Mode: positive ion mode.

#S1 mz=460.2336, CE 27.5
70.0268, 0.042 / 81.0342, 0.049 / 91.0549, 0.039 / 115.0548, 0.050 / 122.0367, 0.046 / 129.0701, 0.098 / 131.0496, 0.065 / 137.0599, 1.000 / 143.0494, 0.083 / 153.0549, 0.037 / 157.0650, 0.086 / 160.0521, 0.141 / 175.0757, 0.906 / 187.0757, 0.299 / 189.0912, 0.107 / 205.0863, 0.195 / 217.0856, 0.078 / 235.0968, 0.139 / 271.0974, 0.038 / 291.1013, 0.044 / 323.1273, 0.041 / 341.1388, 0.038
Ion C25H34NO7+, likely [M+NH4]+ of C25H30O7; structure open.
Peak assignments: 81.0342 = C5H5O+ | 115.0548 = C9H7+ | 129.0701 = C10H9+ | 131.0496 = C9H7O+ | 137.0599 = C8H9O2+ | 143.0494 = C10H7O+ | 157.0650 = C11H9O+ | 160.0521 = C10H8O2+• | 175.0757 = C11H11O2+ | 187.0757 = C12H11O2+ | 189.0912 = C12H13O2+ | 205.0863 = C12H13O3+ | 217.0856 = C13H13O3+ | 235.0968 = C13H15O4+

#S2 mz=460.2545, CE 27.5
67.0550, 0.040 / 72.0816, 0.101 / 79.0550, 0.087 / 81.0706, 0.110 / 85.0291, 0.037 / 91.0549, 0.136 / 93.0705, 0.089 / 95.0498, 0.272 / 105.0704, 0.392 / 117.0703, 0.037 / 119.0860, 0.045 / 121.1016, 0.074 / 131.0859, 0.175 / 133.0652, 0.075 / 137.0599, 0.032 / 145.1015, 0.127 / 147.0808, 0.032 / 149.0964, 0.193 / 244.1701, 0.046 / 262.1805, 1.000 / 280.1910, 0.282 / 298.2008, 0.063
The ion is C22H38NO9+.
Peak assignments: 67.0550 = C5H7+ | 72.0816 = C4H10N+ | 79.0550 = C6H7+ | 81.0706 = C6H9+ | 91.0549 = C7H7+ | 93.0705 = C7H9+ | 95.0498 = C6H7O+ | 105.0704 = C8H9+ | 119.0860 = C9H11+ | 121.1016 = C9H13+ | 131.0859 = C10H11+ | 133.0652 = C9H9O+ | 145.1015 = C11H13+ | 149.0964 = C10H13O+ | 244.1701 = C16H22NO+ | 262.1805 = C16H24NO2+ | 280.1910 = C16H26NO3+

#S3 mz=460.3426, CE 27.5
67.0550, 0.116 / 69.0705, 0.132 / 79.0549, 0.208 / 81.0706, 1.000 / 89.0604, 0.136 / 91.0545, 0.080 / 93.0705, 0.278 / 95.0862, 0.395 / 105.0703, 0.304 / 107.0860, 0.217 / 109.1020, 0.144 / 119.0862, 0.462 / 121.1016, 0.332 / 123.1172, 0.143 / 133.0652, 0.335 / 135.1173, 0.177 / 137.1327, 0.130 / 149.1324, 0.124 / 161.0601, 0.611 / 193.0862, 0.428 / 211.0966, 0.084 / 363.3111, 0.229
The ion is C28H46NO4+.
Peak assignments: 67.0550 = C5H7+ | 69.0705 = C5H9+ | 79.0549 = C6H7+ | 81.0706 = C6H9+ | 91.0545 = C7H7+ | 93.0705 = C7H9+ | 95.0862 = C7H11+ | 105.0703 = C8H9+ | 107.0860 = C8H11+ | 109.1020 = C8H13+ | 119.0862 = C9H11+ | 121.1016 = C9H13+ | 123.1172 = C9H15+ | 133.0652 = C9H9O+ | 135.1173 = C10H15+ | 137.1327 = C10H17+ | 149.1324 = C11H17+ | 161.0601 = C10H9O2+ | 193.0862 = C11H13O3+ | 211.0966 = C11H15O4+

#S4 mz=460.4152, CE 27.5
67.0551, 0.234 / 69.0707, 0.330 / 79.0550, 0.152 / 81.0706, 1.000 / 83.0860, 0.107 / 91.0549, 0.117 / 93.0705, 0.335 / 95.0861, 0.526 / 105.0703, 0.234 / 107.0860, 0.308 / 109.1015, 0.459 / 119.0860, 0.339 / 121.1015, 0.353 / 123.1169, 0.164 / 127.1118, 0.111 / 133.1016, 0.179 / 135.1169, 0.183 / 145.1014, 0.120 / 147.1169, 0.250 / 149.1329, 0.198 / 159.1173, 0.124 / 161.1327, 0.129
Ion C30H54NO2+, likely [M+NH4]+ of C30H50O2; structure open.
Peak assignments: 67.0551 = C5H7+ | 69.0707 = C5H9+ | 79.0550 = C6H7+ | 81.0706 = C6H9+ | 83.0860 = C6H11+ | 91.0549 = C7H7+ | 93.0705 = C7H9+ | 95.0861 = C7H11+ | 105.0703 = C8H9+ | 107.0860 = C8H11+ | 109.1015 = C8H13+ | 119.0860 = C9H11+ | 121.1015 = C9H13+ | 123.1169 = C9H15+ | 127.1118 = C8H15O+ | 133.1016 = C10H13+ | 135.1169 = C10H15+ | 145.1014 = C11H13+ | 147.1169 = C11H15+ | 149.1329 = C11H17+ | 159.1173 = C12H15+ | 161.1327 = C12H17+
Possible structures for C30H50O2 [M+NH4]+ (probability): diepoxysqualene, CC(=CCCC=C(C)CCC=C(C)CCC1OC1(C)C)CCC=C(C)CCC1OC1(C)C: 0.20 | CC(=CCCC=C(C)CCC1OC1(C)C)CCC=C(C)CCC=C(C)CCC1OC1(C)C: 0.03 | something else: 0.77

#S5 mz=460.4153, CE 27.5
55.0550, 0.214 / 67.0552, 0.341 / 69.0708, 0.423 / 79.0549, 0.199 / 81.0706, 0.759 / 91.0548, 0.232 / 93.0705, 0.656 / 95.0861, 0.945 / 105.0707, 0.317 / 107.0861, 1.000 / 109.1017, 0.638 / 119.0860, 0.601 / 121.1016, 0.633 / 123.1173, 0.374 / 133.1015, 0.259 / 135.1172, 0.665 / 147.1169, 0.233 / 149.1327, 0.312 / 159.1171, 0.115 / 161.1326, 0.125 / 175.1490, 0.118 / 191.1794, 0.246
Ion C30H54NO2+, likely [M+NH4]+ of C30H50O2; structure open.
Peak assignments: 55.0550 = C4H7+ | 67.0552 = C5H7+ | 69.0708 = C5H9+ | 79.0549 = C6H7+ | 81.0706 = C6H9+ | 91.0548 = C7H7+ | 93.0705 = C7H9+ | 95.0861 = C7H11+ | 105.0707 = C8H9+ | 107.0861 = C8H11+ | 109.1017 = C8H13+ | 119.0860 = C9H11+ | 121.1016 = C9H13+ | 123.1173 = C9H15+ | 133.1015 = C10H13+ | 135.1172 = C10H15+ | 147.1169 = C11H15+ | 149.1327 = C11H17+ | 159.1171 = C12H15+ | 161.1326 = C12H17+ | 175.1490 = C13H19+ | 191.1794 = C14H23+
Possible structures for C30H50O2 [M+NH4]+ (probability): diepoxysqualene, CC(=CCCC=C(C)CCC=C(C)CCC1OC1(C)C)CCC=C(C)CCC1OC1(C)C: 0.20 | CC(=CCCC=C(C)CCC1OC1(C)C)CCC=C(C)CCC=C(C)CCC1OC1(C)C: 0.03 | something else: 0.77

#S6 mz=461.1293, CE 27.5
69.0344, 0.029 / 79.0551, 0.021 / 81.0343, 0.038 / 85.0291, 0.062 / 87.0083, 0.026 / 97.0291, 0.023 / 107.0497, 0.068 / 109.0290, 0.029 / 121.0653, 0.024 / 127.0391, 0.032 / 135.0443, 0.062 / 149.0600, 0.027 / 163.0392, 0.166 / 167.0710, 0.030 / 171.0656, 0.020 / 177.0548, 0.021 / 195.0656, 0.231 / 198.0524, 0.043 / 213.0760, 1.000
The ion is C19H25O13+. Likely class: Organooxygen compounds.
Peak assignments: 85.0291 = C4H5O2+ | 107.0497 = C7H7O+ | 135.0443 = C8H7O2+ | 163.0392 = C9H7O3+ | 195.0656 = C10H11O4+ | 213.0760 = C10H13O5+

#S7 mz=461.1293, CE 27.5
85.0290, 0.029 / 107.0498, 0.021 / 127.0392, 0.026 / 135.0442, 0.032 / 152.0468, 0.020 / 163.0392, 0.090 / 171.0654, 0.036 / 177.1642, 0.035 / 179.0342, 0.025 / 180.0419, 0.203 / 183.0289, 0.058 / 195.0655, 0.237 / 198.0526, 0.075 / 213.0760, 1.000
The ion is C19H25O13+.
Peak assignments: 163.0392 = C9H7O3+ | 180.0419 = C9H8O4+• | 183.0289 = C8H7O5+ | 195.0655 = C10H11O4+ | 213.0760 = C10H13O5+

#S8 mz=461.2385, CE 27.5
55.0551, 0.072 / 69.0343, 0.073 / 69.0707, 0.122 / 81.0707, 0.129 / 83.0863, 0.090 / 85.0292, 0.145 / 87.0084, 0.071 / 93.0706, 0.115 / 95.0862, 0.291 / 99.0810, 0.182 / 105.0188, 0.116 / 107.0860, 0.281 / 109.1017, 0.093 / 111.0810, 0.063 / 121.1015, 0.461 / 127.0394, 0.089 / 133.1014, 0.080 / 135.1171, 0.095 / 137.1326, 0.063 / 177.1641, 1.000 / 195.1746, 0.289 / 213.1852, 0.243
The ion is C22H37O10+.
Peak assignments: 55.0551 = C4H7+ | 69.0343 = C4H5O+ | 69.0707 = C5H9+ | 81.0707 = C6H9+ | 83.0863 = C6H11+ | 85.0292 = C4H5O2+ | 87.0084 = C3H3O3+ | 93.0706 = C7H9+ | 95.0862 = C7H11+ | 99.0810 = C6H11O+ | 105.0188 = C3H5O4+ | 107.0860 = C8H11+ | 109.1017 = C8H13+ | 111.0810 = C7H11O+ | 121.1015 = C9H13+ | 127.0394 = C6H7O3+ | 133.1014 = C10H13+ | 135.1171 = C10H15+ | 137.1326 = C10H17+ | 177.1641 = C13H21+ | 195.1746 = C13H23O+ | 213.1852 = C13H25O2+

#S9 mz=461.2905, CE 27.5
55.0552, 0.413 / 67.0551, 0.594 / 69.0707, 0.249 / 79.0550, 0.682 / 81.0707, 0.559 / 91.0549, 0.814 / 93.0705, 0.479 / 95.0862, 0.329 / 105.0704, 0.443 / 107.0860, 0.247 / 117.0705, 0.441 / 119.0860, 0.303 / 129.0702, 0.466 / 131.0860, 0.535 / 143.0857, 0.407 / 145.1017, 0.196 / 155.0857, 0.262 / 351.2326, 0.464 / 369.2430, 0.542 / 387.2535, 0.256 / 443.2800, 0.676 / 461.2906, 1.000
The ion is C27H41O6+.
Peak assignments: 55.0552 = C4H7+ | 67.0551 = C5H7+ | 69.0707 = C5H9+ | 79.0550 = C6H7+ | 81.0707 = C6H9+ | 91.0549 = C7H7+ | 93.0705 = C7H9+ | 95.0862 = C7H11+ | 105.0704 = C8H9+ | 107.0860 = C8H11+ | 117.0705 = C9H9+ | 119.0860 = C9H11+ | 129.0702 = C10H9+ | 131.0860 = C10H11+ | 143.0857 = C11H11+ | 145.1017 = C11H13+ | 155.0857 = C12H11+ | 351.2326 = C24H31O2+ | 369.2430 = C24H33O3+ (loss of C3H8O3) | 387.2535 = C24H35O4+ (loss of C3H6O2) | 443.2800 = C27H39O5+ (loss of H2O) | 461.2906 = precursor

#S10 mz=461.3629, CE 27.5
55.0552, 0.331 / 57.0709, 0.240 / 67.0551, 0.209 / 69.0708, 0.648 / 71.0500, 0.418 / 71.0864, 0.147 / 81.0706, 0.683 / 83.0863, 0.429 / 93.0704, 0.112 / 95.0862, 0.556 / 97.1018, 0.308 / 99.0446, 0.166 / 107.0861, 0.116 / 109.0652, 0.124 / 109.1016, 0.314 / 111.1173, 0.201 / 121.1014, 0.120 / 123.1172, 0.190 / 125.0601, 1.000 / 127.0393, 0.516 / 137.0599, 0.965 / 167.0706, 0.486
The ion is C29H49O4+.
Peak assignments: 55.0552 = C4H7+ | 57.0709 = C4H9+ | 67.0551 = C5H7+ | 69.0708 = C5H9+ | 71.0500 = C4H7O+ | 71.0864 = C5H11+ | 81.0706 = C6H9+ | 83.0863 = C6H11+ | 93.0704 = C7H9+ | 95.0862 = C7H11+ | 97.1018 = C7H13+ | 99.0446 = C5H7O2+ | 107.0861 = C8H11+ | 109.0652 = C7H9O+ | 109.1016 = C8H13+ | 111.1173 = C8H15+ | 121.1014 = C9H13+ | 123.1172 = C9H15+ | 125.0601 = C7H9O2+ | 127.0393 = C6H7O3+ | 137.0599 = C8H9O2+ | 167.0706 = C9H11O3+

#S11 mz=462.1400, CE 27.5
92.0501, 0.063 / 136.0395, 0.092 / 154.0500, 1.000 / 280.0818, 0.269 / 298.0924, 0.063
Ion formula probably C22H24NO10+.
Peak assignments: 92.0501 = C6H6N+ | 136.0395 = C7H6NO2+ | 154.0500 = C7H8NO3+ | 280.0818 = C13H14NO6+ | 298.0924 = C13H16NO7+

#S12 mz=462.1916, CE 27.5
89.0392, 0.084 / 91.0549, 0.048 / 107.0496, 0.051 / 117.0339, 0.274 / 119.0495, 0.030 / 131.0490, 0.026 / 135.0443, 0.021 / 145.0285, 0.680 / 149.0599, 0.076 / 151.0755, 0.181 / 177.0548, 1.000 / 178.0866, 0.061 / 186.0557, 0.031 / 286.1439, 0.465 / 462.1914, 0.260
Ion C27H28NO6+, likely [M+H]+ of C27H27NO6; structure open. Likely class: Cinnamic acids and derivatives.
Peak assignments: 89.0392 = C7H5+ | 91.0549 = C7H7+ | 107.0496 = C7H7O+ | 117.0339 = C8H5O+ | 145.0285 = C9H5O2+ | 149.0599 = C9H9O2+ | 151.0755 = C9H11O2+ | 177.0548 = C10H9O3+ | 178.0866 = C10H12NO2+ | 286.1439 = C17H20NO3+ | 462.1914 = precursor
Possible structures for C27H27NO6 [M+H]+ (probability): COc1cc(C=CC(=O)Nc2ccccc2C=Cc2cc(OC)c(OC)c(OC)c2)ccc1O: 0.11 | COc1cc(C=CC(=O)Nc2cccc(C=Cc3cc(OC)c(OC)c(OC)c3)c2)ccc1O: 0.07 | COc1cc(C=CC(=O)N2CCc3cc(OC)c(O)cc3C2Cc2ccc(O)cc2)ccc1O (in silico): 0.05 | COc1cc(C=CC(=O)Nc2ccc(C=Cc3cc(OC)c(OC)c(OC)c3)cc2)ccc1O: 0.04 | something else: 0.73

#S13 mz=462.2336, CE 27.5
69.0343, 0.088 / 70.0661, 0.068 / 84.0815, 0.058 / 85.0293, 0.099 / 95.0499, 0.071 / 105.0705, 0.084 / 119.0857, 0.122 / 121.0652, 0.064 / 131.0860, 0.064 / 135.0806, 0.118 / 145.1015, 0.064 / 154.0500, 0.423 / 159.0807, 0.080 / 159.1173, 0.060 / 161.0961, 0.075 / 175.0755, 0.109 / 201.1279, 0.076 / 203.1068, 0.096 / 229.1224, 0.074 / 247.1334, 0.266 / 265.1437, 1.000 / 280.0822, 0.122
The ion is C21H36NO10+.
Peak assignments: 69.0343 = C4H5O+ | 85.0293 = C4H5O2+ | 95.0499 = C6H7O+ | 105.0705 = C8H9+ | 119.0857 = C9H11+ | 121.0652 = C8H9O+ | 131.0860 = C10H11+ | 135.0806 = C9H11O+ | 145.1015 = C11H13+ | 154.0500 = C7H8NO3+ | 159.0807 = C11H11O+ | 159.1173 = C12H15+ | 161.0961 = C11H13O+ | 175.0755 = C11H11O2+ | 201.1279 = C14H17O+ | 203.1068 = C13H15O2+ | 229.1224 = C15H17O2+ | 247.1334 = C15H19O3+ | 265.1437 = C15H21O4+

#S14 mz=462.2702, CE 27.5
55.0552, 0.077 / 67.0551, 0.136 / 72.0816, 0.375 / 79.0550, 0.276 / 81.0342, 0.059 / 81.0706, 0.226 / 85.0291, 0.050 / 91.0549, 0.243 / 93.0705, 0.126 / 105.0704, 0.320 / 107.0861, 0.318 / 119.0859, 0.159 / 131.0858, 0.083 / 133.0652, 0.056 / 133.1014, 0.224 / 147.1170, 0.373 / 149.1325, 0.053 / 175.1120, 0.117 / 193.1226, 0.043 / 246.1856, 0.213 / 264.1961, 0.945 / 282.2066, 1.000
Ion C22H40NO9+, likely [M+H]+ of C22H39NO9; structure open.
Peak assignments: 55.0552 = C4H7+ | 67.0551 = C5H7+ | 72.0816 = C4H10N+ | 79.0550 = C6H7+ | 81.0342 = C5H5O+ | 81.0706 = C6H9+ | 85.0291 = C4H5O2+ | 91.0549 = C7H7+ | 93.0705 = C7H9+ | 105.0704 = C8H9+ | 107.0861 = C8H11+ | 119.0859 = C9H11+ | 131.0858 = C10H11+ | 133.0652 = C9H9O+ | 133.1014 = C10H13+ | 147.1170 = C11H15+ | 149.1325 = C11H17+ | 175.1120 = C12H15O+ | 193.1226 = C12H17O2+ | 246.1856 = C16H24NO+ | 264.1961 = C16H26NO2+ | 282.2066 = C16H28NO3+

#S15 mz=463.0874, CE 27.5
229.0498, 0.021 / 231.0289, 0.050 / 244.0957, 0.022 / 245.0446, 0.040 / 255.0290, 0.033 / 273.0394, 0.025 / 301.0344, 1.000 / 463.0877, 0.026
The ion is C21H19O12+.
Peak assignments: 231.0289 = C12H7O5+ | 245.0446 = C13H9O5+ | 301.0344 = C15H9O7+ | 463.0877 = precursor

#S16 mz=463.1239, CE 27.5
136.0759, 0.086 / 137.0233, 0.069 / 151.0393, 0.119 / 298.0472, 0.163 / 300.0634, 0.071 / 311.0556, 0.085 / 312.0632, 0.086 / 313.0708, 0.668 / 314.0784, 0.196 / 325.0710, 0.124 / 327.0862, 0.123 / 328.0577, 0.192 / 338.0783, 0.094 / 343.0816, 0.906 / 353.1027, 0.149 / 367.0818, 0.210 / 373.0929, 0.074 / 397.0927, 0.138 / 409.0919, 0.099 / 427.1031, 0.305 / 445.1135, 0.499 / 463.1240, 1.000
The ion is C22H23O11+.
Peak assignments: 137.0233 = C7H5O3+ | 151.0393 = C8H7O3+ | 298.0472 = C16H10O6+• | 311.0556 = C17H11O6+ | 313.0708 = C17H13O6+ | 314.0784 = C17H14O6+• | 325.0710 = C18H13O6+ | 327.0862 = C18H15O6+ | 328.0577 = C17H12O7+• | 338.0783 = C19H14O6+• | 343.0816 = C18H15O7+ | 353.1027 = C20H17O6+ | 367.0818 = C20H15O7+ (loss of C2H8O4) | 373.0929 = C19H17O8+ (loss of C3H6O3) | 397.0927 = C21H17O8+ (loss of CH6O3) | 409.0919 = C22H17O8+ (loss of 3 H2O) | 427.1031 = C22H19O9+ (loss of 2 H2O) | 445.1135 = C22H21O10+ (loss of H2O) | 463.1240 = precursor

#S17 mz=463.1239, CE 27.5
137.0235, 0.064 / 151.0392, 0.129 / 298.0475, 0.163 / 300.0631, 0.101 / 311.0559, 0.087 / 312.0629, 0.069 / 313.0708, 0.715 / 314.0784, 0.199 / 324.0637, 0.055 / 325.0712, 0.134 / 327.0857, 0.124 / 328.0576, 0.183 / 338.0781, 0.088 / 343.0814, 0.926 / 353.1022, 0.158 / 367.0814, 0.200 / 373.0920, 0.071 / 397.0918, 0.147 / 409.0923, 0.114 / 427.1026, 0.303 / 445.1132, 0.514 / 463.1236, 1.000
The ion is C22H23O11+. Likely class: Flavonoids.
Peak assignments: 137.0235 = C7H5O3+ | 151.0392 = C8H7O3+ | 298.0475 = C16H10O6+• | 300.0631 = C16H12O6+• | 311.0559 = C17H11O6+ | 313.0708 = C17H13O6+ | 314.0784 = C17H14O6+• | 325.0712 = C18H13O6+ | 328.0576 = C17H12O7+• | 343.0814 = C18H15O7+ | 353.1022 = C20H17O6+ | 367.0814 = C20H15O7+ (loss of C2H8O4) | 373.0920 = C19H17O8+ (loss of C3H6O3) | 397.0918 = C21H17O8+ (loss of CH6O3) | 409.0923 = C22H17O8+ (loss of 3 H2O) | 427.1026 = C22H19O9+ (loss of 2 H2O) | 445.1132 = C22H21O10+ (loss of H2O) | 463.1236 = precursor

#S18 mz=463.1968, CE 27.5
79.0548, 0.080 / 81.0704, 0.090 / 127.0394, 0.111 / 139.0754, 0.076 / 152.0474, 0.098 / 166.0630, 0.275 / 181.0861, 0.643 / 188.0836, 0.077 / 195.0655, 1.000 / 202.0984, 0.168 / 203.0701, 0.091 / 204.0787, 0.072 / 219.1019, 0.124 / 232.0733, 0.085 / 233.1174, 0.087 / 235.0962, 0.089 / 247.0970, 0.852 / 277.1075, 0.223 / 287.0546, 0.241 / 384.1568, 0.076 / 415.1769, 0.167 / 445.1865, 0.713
Ion C24H31O9+, likely [M+H]+ of C24H30O9; structure open.
Peak assignments: 79.0548 = C6H7+ | 81.0704 = C6H9+ | 127.0394 = C6H7O3+ | 139.0754 = C8H11O2+ | 166.0630 = C9H10O3+• | 181.0861 = C10H13O3+ | 195.0655 = C10H11O4+ | 202.0984 = C13H14O2+• | 203.0701 = C12H11O3+ | 219.1019 = C13H15O3+ | 233.1174 = C14H17O3+ | 235.0962 = C13H15O4+ | 247.0970 = C14H15O4+ | 277.1075 = C15H17O5+ | 415.1769 = C23H27O7+ (loss of CH4O2) | 445.1865 = C24H29O8+ (loss of H2O)
Possible structures for C24H30O9 [M+H]+ (probability): COc1cc(C(=O)C2COC(c3cc(OC)c(OC)c(OC)c3)C2CO)cc(OC)c1OC: 0.24 | COc1cc(C(=O)C2COCC2C(O)c2cc(OC)c(OC)c(OC)c2)cc(OC)c1OC: 0.04 | COc1cc(C2OCC3C2COC3(O)c2cc(OC)c(OC)c(OC)c2)cc(OC)c1OC (in silico): 0.04 | something else: 0.68

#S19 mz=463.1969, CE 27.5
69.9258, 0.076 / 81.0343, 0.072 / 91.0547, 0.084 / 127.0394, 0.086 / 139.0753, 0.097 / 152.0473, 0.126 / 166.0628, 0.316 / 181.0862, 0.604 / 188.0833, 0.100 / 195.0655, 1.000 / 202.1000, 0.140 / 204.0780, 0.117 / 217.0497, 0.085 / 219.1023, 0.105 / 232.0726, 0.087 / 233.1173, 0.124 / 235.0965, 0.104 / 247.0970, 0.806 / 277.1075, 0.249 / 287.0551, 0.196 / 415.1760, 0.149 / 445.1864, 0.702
Ion C24H31O9+, likely [M+H]+ of C24H30O9; structure open.
Peak assignments: 81.0343 = C5H5O+ | 91.0547 = C7H7+ | 127.0394 = C6H7O3+ | 139.0753 = C8H11O2+ | 152.0473 = C8H8O3+• | 166.0628 = C9H10O3+• | 181.0862 = C10H13O3+ | 188.0833 = C12H12O2+• | 195.0655 = C10H11O4+ | 202.1000 = C13H14O2+• | 204.0780 = C12H12O3+• | 217.0497 = C12H9O4+ | 219.1023 = C13H15O3+ | 233.1173 = C14H17O3+ | 235.0965 = C13H15O4+ | 247.0970 = C14H15O4+ | 277.1075 = C15H17O5+ | 287.0551 = C15H11O6+ | 415.1760 = C23H27O7+ (loss of CH4O2) | 445.1864 = C24H29O8+ (loss of H2O)
Possible structures for C24H30O9 [M+H]+ (probability): COc1cc(C(=O)C2COC(c3cc(OC)c(OC)c(OC)c3)C2CO)cc(OC)c1OC: 0.24 | COc1cc(C(=O)C2COCC2C(O)c2cc(OC)c(OC)c(OC)c2)cc(OC)c1OC: 0.04 | COc1cc(C2OCC3C2COC3(O)c2cc(OC)c(OC)c(OC)c2)cc(OC)c1OC (in silico): 0.04 | something else: 0.68

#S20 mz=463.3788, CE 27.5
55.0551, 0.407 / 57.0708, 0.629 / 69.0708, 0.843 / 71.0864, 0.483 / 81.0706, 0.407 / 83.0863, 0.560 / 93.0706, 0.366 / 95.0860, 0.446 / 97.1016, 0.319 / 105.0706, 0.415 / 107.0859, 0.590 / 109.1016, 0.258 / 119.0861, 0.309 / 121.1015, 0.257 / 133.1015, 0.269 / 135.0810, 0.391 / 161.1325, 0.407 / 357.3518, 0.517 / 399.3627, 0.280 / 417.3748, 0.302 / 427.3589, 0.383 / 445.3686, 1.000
The ion is C29H51O4+.
Peak assignments: 55.0551 = C4H7+ | 57.0708 = C4H9+ | 69.0708 = C5H9+ | 71.0864 = C5H11+ | 81.0706 = C6H9+ | 83.0863 = C6H11+ | 93.0706 = C7H9+ | 95.0860 = C7H11+ | 97.1016 = C7H13+ | 105.0706 = C8H9+ | 107.0859 = C8H11+ | 109.1016 = C8H13+ | 119.0861 = C9H11+ | 121.1015 = C9H13+ | 133.1015 = C10H13+ | 135.0810 = C9H11O+ | 161.1325 = C12H17+ | 357.3518 = C26H45+ | 399.3627 = C28H47O+ (loss of CH2O2 + H2O) | 417.3748 = C28H49O2+ (loss of CH2O2) | 427.3589 = C29H47O2+ (loss of 2 H2O) | 445.3686 = C29H49O3+ (loss of H2O)
Possible structures for C29H50O4 [M+H]+ (probability): Alpha-Tocospiro A, CC(=O)C1(O)C(C)=C(C)C(=O)C12CCC(C)(CCCC(C)CCCC(C)CCCC(C)C)O2: 0.11 | CC1=C2CCC(C)(CCCC(C)CCCC(C)CCCC(C)C)OC23OC3(C)C(C)(O)C1=O: 0.07 | CC1=C(CCC(C)(O)CCCC(C)CCCC(C)CCCC(C)C)C(=O)C2(C)OC2(C)C1=O: 0.04 | CC1=C(C)C(=O)C2(CCC(C)(O)CCCC(C)CCCC(C)CCCC(C)C)OC2(C)C1=O: 0.04 | something else: 0.74

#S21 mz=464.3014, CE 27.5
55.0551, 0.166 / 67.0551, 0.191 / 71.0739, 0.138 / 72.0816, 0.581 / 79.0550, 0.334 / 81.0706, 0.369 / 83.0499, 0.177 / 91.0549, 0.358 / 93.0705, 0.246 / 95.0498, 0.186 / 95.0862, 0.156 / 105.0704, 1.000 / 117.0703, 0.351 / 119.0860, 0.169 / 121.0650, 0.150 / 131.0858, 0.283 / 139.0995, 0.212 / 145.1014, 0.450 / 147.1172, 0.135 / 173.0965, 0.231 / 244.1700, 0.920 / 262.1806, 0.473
The ion is C26H42NO6+.
Peak assignments: 55.0551 = C4H7+ | 67.0551 = C5H7+ | 72.0816 = C4H10N+ | 79.0550 = C6H7+ | 81.0706 = C6H9+ | 83.0499 = C5H7O+ | 91.0549 = C7H7+ | 93.0705 = C7H9+ | 95.0498 = C6H7O+ | 95.0862 = C7H11+ | 105.0704 = C8H9+ | 117.0703 = C9H9+ | 119.0860 = C9H11+ | 121.0650 = C8H9O+ | 131.0858 = C10H11+ | 145.1014 = C11H13+ | 147.1172 = C11H15+ | 173.0965 = C12H13O+ | 244.1700 = C16H22NO+ | 262.1806 = C16H24NO2+

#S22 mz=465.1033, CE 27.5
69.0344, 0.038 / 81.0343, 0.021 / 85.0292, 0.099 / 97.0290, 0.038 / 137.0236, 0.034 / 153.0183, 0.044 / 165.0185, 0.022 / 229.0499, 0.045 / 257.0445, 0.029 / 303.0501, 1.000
Hyperoside, C21H20O12, [M+H]+, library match (level 2). SMILES O=c1c(OC2OC(CO)C(O)C(O)C2O)c(-c2ccc(O)c(O)c2)oc2cc(O)cc(O)c12 Alternative with the same formula: Isoquercitroside (O=c1c(OC2OC(C(O)CO)C(O)C2O)c(-c2ccc(O)c(O)c2)oc2cc(O)cc(O)c12).
Peak assignments: 69.0344 = C4H5O+ | 81.0343 = C5H5O+ | 85.0292 = C4H5O2+ | 97.0290 = C5H5O2+ | 137.0236 = C7H5O3+ | 153.0183 = C7H5O4+ | 165.0185 = C8H5O4+ | 229.0499 = C13H9O4+ | 257.0445 = C14H9O5+ | 303.0501 = C15H11O7+

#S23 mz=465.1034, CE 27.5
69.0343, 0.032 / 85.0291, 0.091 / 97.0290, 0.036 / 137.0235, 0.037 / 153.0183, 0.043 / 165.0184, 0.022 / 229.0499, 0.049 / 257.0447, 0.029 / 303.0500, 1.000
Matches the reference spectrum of Hyperoside. Formula C21H20O12, ion [M+H]+, structure O=c1c(OC2OC(CO)C(O)C(O)C2O)c(-c2ccc(O)c(O)c2)oc2cc(O)cc(O)c12. The spectrum does not separate it from Isoquercitroside (O=c1c(OC2OC(C(O)CO)C(O)C2O)c(-c2ccc(O)c(O)c2)oc2cc(O)cc(O)c12).
Peak assignments: 69.0343 = C4H5O+ | 85.0291 = C4H5O2+ | 97.0290 = C5H5O2+ | 137.0235 = C7H5O3+ | 153.0183 = C7H5O4+ | 165.0184 = C8H5O4+ | 229.0499 = C13H9O4+ | 257.0447 = C14H9O5+ | 303.0500 = C15H11O7+

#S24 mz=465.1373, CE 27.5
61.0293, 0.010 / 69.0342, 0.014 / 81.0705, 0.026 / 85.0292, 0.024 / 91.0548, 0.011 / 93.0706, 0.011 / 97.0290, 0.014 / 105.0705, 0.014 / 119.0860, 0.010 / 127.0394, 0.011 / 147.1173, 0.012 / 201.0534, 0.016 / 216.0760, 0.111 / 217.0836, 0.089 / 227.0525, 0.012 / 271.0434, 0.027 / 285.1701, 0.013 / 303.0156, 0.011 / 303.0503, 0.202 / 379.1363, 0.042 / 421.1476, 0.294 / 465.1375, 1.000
Ion C20H26NaO11+, likely [M+Na]+ of C20H26O11; structure open.
Peak assignments: 69.0342 = C4H5O+ | 81.0705 = C6H9+ | 85.0292 = C4H5O2+ | 97.0290 = C5H5O2+ | 105.0705 = C8H9+ | 147.1173 = C11H15+ | 201.0534 = C10H10NaO3+ | 216.0760 = C11H13NaO3+• | 217.0836 = C11H14NaO3+ | 227.0525 = C8H12NaO6+ | 271.0434 = C9H12NaO8+ | 379.1363 = C17H24NaO8+ (loss of C3H2O3) | 421.1476 = C19H26NaO9+ (loss of CO2) | 465.1375 = precursor

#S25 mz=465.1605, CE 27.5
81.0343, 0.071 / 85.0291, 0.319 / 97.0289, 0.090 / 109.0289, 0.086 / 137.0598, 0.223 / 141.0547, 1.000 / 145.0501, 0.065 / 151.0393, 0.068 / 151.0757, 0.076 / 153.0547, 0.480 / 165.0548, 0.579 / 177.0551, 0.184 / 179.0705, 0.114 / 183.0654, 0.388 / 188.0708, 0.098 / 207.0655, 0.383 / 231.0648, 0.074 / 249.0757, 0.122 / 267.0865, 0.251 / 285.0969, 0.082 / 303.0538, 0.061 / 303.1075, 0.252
Ion C19H29O13+, likely [M+H]+ of C19H28O13; structure open.
Peak assignments: 81.0343 = C5H5O+ | 85.0291 = C4H5O2+ | 97.0289 = C5H5O2+ | 109.0289 = C6H5O2+ | 137.0598 = C8H9O2+ | 141.0547 = C7H9O3+ | 145.0501 = C6H9O4+ | 151.0393 = C8H7O3+ | 151.0757 = C9H11O2+ | 153.0547 = C8H9O3+ | 165.0548 = C9H9O3+ | 177.0551 = C10H9O3+ | 179.0705 = C10H11O3+ | 183.0654 = C9H11O4+ | 207.0655 = C11H11O4+ | 231.0648 = C13H11O4+ | 249.0757 = C13H13O5+ | 267.0865 = C13H15O6+ | 285.0969 = C13H17O7+ | 303.1075 = C13H19O8+

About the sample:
Organism listed for the study: Zanthoxylum armatum
MS platform: Q Exactive
Study: Reference metabolome of Zanthoxylum armatum, several tissues, redundant spectra removed
